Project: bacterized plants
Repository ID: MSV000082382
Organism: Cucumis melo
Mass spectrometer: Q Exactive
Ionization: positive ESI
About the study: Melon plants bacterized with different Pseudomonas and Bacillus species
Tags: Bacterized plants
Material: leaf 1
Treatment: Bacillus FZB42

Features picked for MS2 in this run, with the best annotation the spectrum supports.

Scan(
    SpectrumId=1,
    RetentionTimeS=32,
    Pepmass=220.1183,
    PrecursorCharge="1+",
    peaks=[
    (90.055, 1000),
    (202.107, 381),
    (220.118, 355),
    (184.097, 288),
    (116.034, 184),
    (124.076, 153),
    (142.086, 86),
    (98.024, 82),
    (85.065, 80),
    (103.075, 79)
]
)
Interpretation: Level 2: pantothenic acid | C9H17NO5 | [M+H]+ | CC(C)(CO)C(O)C(=O)NCCC(=O)O. (Organic oxygen compounds > Organooxygen compounds).
Peak formulas, by exact mass: 220.118: C9H18NO5+ (precursor) | 202.107: C9H16NO4+ (H2O lost) | 184.097: C9H14NO3+ (2 H2O lost) | 142.086: C7H12NO2+ (C2H6O3 lost) | 124.076: C7H10NO+ (C2H8O4 lost) | 116.034: C4H6NO3+ | 103.075: C5H11O2+ | 98.024: C4H4NO2+ | 90.055: C3H8NO2+ | 85.065: C5H9O+

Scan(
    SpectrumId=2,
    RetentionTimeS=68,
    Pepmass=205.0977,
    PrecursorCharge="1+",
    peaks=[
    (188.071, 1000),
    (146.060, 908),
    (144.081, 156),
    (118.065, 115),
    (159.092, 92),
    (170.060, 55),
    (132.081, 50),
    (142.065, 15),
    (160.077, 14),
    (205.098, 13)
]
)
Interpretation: Level 2: Tryptophan | C11H12N2O2 | [M+H]+ | NC(Cc1c[nH]c2ccccc12)C(=O)O Alternative with the same formula: O=C(O)CNCc1c[nH]c2ccccc12. (Indoles and derivatives).
Peak formulas, by exact mass: 205.098: C11H13N2O2+ (precursor) | 188.071: C11H10NO2+ (NH3 lost) | 170.060: C11H8NO+ (H2O + NH3 lost) | 160.077: C10H10NO+ (CH3NO lost) | 159.092: C10H11N2+ (CH2O2 lost) | 146.060: C9H8NO+ (C2H5NO lost) | 144.081: C10H10N+ (CH3NO2 lost) | 142.065: C10H8N+ (CH5NO2 lost) | 132.081: C9H10N+ (C2H3NO2 lost) | 118.065: C8H8N+ (C3H5NO2 lost)

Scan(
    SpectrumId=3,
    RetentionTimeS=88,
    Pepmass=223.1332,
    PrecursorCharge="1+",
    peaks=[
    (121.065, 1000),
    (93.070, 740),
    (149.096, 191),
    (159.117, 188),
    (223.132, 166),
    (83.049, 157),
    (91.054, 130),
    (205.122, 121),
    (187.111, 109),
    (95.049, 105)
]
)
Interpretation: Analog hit: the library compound | CC(=O)CCCCC(=O)CCCCC(=O)O | [M+H-H2O]+ | delta +12.0000 | +C. (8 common, 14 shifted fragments) Ion formula C13H19O3+. The formula is firmer than the structure.
Peak formulas, by exact mass: 223.132: C13H19O3+ (precursor) | 205.122: C13H17O2+ (H2O lost) | 187.111: C13H15O+ (2 H2O lost) | 159.117: C12H15+ (CH2O2 + H2O lost) | 121.065: C8H9O+ | 95.049: C6H7O+ | 93.070: C7H9+ | 91.054: C7H7+ | 83.049: C5H7O+

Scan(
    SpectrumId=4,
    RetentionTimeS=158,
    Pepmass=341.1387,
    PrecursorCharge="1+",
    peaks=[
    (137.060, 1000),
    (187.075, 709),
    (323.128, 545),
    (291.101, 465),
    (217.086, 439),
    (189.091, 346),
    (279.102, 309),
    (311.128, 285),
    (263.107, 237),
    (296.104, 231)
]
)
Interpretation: Ion formula C20H21O5+; adduct and structure open.
Peak formulas, by exact mass: 323.128: C20H19O4+ (H2O lost) | 311.128: C19H19O4+ (CH2O lost) | 296.104: C18H16O4+• | 291.101: C19H15O3+ (CH6O2 lost) | 279.102: C18H15O3+ (C2H6O2 lost) | 263.107: C18H15O2+ (C2H6O3 lost) | 217.086: C13H13O3+ | 189.091: C12H13O2+ | 187.075: C12H11O2+ | 137.060: C8H9O2+

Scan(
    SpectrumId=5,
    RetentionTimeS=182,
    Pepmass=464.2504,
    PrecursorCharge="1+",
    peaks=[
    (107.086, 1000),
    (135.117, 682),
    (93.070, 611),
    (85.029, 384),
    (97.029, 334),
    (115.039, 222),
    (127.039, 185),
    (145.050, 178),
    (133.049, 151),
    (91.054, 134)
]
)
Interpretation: C21H34O10, [M+NH4]+: C12CC=C(COC3OC(COC4OCC(O)(CO)C4O)C(O)C(O)C3O)C(C1)C2(C)C or an isomer (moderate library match). The spectrum does not separate it from [(1S,5R)-6,6-Dimethylbicyclo[3.1.1]hept-2-en-2-yl]methyl 6-O-alpha-L-arabinopyranosyl-beta-D-glucopyranoside (CC1(C)C2CC=C(COC3OC(COC4OCC(O)C(O)C4O)C(O)C(O)C3O)C1C2). Compound class: Prenol lipids.
Peak formulas, by exact mass: 145.050: C6H9O4+ | 135.117: C10H15+ | 133.049: C5H9O4+ | 127.039: C6H7O3+ | 115.039: C5H7O3+ | 107.086: C8H11+ | 97.029: C5H5O2+ | 93.070: C7H9+ | 91.054: C7H7+ | 85.029: C4H5O2+

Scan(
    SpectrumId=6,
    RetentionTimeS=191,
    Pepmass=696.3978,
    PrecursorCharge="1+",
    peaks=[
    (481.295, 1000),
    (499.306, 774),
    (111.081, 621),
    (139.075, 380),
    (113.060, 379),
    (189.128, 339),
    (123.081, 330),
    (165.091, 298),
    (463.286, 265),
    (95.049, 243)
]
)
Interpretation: Formula C36H54O12, ion [M+NH4]+. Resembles arvenin III (C1(OC2OC(CO)C(O)C(O)C2O)CC2C(=CCC3C2(C)C(=O)CC2(C)C(C(C)(O)C(=O)C=CC(C)(C)O)C(O)CC32C)C(C)(C)C1=O) but not peak for peak; possibly an isomer.
Peak formulas, by exact mass: 499.306: C30H43O6+ | 189.128: C13H17O+ | 139.075: C8H11O2+ | 123.081: C8H11O+ | 113.060: C6H9O2+ | 111.081: C7H11O+ | 95.049: C6H7O+

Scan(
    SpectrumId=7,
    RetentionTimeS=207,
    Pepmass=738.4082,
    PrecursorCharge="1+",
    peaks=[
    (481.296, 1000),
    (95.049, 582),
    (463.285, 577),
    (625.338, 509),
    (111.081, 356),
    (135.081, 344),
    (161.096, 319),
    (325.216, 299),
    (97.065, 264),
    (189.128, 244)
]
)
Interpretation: C38H56O13, [M+NH4]+: Cucurbitacin B 2-O-beta-D-glucoside or an isomer (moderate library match). C1(OC2OC(CO)C(O)C(O)C2O)CC2C(=CCC3C2(C)C(=O)CC2(C)C(C(C)(O)C(=O)C=CC(C)(C)OC(C)=O)C(O)CC32C)C(C)(C)C1=O.
Peak formulas, by exact mass: 481.296: C30H41O5+ | 325.216: C22H29O2+ | 189.128: C13H17O+ | 161.096: C11H13O+ | 135.081: C9H11O+ | 111.081: C7H11O+ | 97.065: C6H9O+ | 95.049: C6H7O+

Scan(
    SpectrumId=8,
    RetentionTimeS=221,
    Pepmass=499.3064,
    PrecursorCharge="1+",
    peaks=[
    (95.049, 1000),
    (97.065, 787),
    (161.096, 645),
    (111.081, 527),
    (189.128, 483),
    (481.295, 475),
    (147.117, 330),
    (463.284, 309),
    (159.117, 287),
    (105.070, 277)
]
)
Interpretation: Ion formula C30H43O6+; adduct and structure open. Likely class: Steroids and steroid derivatives.
Peak formulas, by exact mass: 481.295: C30H41O5+ (H2O lost) | 463.284: C30H39O4+ (2 H2O lost) | 189.128: C13H17O+ | 161.096: C11H13O+ | 159.117: C12H15+ | 147.117: C11H15+ | 111.081: C7H11O+ | 105.070: C8H9+ | 97.065: C6H9O+ | 95.049: C6H7O+

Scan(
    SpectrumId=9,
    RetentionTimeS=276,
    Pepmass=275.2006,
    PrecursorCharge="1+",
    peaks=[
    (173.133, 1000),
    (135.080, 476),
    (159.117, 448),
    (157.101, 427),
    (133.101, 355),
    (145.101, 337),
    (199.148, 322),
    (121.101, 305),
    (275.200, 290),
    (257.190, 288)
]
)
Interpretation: Ion formula C18H27O2+; adduct and structure open.
Peak formulas, by exact mass: 275.200: C18H27O2+ (precursor) | 257.190: C18H25O+ (H2O lost) | 199.148: C15H19+ (C3H8O2 lost) | 173.133: C13H17+ | 159.117: C12H15+ | 157.101: C12H13+ | 145.101: C11H13+ | 135.080: C9H11O+ | 133.101: C10H13+ | 121.101: C9H13+

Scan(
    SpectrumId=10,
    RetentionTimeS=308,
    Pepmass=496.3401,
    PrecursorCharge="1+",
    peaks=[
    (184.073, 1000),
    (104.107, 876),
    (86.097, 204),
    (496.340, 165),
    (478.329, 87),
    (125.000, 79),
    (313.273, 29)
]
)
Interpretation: Level 3: LPC 16:0 | C24H50NO7P | [M+H]+.
Peak formulas, by exact mass: 496.340: C24H51NO7P+ (precursor) | 478.329: C24H49NO6P+ (H2O lost) | 184.073: C5H15NO4P+ | 125.000: C2H6O4P+ | 104.107: C5H14NO+ | 86.097: C5H12N+

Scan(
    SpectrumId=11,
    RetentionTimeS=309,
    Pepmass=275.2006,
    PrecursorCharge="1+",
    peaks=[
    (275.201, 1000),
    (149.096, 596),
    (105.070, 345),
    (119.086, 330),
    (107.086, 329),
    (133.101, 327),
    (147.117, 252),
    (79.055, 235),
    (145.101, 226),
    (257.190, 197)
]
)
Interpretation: Ion formula C18H27O2+; adduct and structure open.
Peak formulas, by exact mass: 275.201: C18H27O2+ (precursor) | 257.190: C18H25O+ (H2O lost) | 149.096: C10H13O+ | 147.117: C11H15+ | 145.101: C11H13+ | 133.101: C10H13+ | 119.086: C9H11+ | 107.086: C8H11+ | 105.070: C8H9+ | 79.055: C6H7+

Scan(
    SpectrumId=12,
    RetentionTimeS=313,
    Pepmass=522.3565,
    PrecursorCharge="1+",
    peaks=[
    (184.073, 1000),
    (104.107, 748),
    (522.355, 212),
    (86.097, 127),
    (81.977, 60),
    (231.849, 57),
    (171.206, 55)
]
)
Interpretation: LPC 18:1, C26H52NO7P, [M+H]+; lysophosphatidylcholine by its class-specific fragments. The chain is known only by its carbons and double bonds.
Peak formulas, by exact mass: 522.355: C26H53NO7P+ (precursor) | 184.073: C5H15NO4P+ | 104.107: C5H14NO+ | 86.097: C5H12N+

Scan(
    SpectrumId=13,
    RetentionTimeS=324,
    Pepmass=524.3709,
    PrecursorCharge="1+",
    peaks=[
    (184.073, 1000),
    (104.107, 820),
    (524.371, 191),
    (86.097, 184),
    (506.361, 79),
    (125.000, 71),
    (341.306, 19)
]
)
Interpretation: LPC 18:0, C26H54NO7P, [M+H]+; lysophosphatidylcholine by its class-specific fragments. Branching and the place of the chain on the backbone are not determined.
Peak formulas, by exact mass: 524.371: C26H55NO7P+ (precursor) | 506.361: C26H53NO6P+ (H2O lost) | 184.073: C5H15NO4P+ | 125.000: C2H6O4P+ | 104.107: C5H14NO+ | 86.097: C5H12N+

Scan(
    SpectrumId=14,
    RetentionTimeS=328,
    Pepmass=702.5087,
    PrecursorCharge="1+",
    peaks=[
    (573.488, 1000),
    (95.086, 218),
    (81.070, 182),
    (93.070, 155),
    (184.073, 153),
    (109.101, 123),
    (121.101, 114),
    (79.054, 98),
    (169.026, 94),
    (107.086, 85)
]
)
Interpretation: Ion formula C38H73NO8P+; adduct and structure open. Likely class: Glycerophospholipids.
Peak formulas, by exact mass: 573.488: C37H65O4+ | 184.073: C5H15NO4P+ | 169.026: C4H10O5P+ | 121.101: C9H13+ | 109.101: C8H13+ | 107.086: C8H11+ | 95.086: C7H11+ | 93.070: C7H9+ | 81.070: C6H9+ | 79.054: C6H7+

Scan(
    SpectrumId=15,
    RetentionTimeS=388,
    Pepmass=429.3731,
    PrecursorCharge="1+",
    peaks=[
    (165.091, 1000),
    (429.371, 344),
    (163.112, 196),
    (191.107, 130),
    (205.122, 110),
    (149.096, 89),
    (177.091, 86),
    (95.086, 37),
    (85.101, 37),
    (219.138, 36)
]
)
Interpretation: Ion formula C29H49O2+; adduct and structure open. Likely class: Prenol lipids.
Peak formulas, by exact mass: 429.371: C29H49O2+ (precursor) | 205.122: C13H17O2+ | 191.107: C12H15O2+ | 177.091: C11H13O2+ | 165.091: C10H13O2+ | 163.112: C11H15O+ | 149.096: C10H13O+

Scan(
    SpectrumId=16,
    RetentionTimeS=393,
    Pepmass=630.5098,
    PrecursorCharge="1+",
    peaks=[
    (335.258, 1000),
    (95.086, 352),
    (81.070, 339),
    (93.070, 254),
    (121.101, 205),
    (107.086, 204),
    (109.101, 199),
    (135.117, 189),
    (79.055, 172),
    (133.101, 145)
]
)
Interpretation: Level 3: DG 18:3_18:3 | C39H64O5 | [M+NH4]+.
Peak formulas, by exact mass: 335.258: C21H35O3+ | 135.117: C10H15+ | 133.101: C10H13+ | 121.101: C9H13+ | 109.101: C8H13+ | 107.086: C8H11+ | 95.086: C7H11+ | 93.070: C7H9+ | 81.070: C6H9+ | 79.055: C6H7+

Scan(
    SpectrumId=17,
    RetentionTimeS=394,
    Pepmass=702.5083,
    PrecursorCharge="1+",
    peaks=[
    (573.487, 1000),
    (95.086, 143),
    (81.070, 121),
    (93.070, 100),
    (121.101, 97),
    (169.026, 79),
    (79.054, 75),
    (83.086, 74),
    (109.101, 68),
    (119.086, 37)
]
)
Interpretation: Ion formula C38H73NO8P+; adduct and structure open.
Peak formulas, by exact mass: 573.487: C37H65O4+ | 169.026: C4H10O5P+ | 121.101: C9H13+ | 109.101: C8H13+ | 95.086: C7H11+ | 93.070: C7H9+ | 83.086: C6H11+ | 81.070: C6H9+ | 79.054: C6H7+

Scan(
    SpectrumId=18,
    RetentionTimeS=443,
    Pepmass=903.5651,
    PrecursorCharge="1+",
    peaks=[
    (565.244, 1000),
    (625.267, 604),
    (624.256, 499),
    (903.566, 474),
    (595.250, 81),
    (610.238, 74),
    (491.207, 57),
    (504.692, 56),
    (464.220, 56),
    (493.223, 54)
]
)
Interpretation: Unknown.

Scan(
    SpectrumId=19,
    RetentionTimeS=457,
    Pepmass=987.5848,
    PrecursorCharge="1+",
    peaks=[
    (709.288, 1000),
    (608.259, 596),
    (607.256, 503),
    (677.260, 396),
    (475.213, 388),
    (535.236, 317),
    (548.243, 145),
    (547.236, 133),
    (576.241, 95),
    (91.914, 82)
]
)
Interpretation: Not annotated.

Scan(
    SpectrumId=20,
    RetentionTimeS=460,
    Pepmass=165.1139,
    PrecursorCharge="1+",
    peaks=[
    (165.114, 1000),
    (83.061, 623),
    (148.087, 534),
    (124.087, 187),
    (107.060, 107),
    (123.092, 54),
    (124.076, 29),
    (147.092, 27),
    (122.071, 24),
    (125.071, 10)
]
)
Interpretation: Ion formula C8H13N4+; adduct and structure open.
Peak formulas, by exact mass: 165.114: C8H13N4+ (precursor) | 148.087: C8H10N3+ (NH3 lost) | 124.087: C6H10N3+ (C2H3N lost) | 123.092: C7H11N2+ (CH2N2 lost) | 107.060: C6H7N2+ (C2H6N2 lost) | 83.061: C4H7N2+ (C4H6N2 lost)
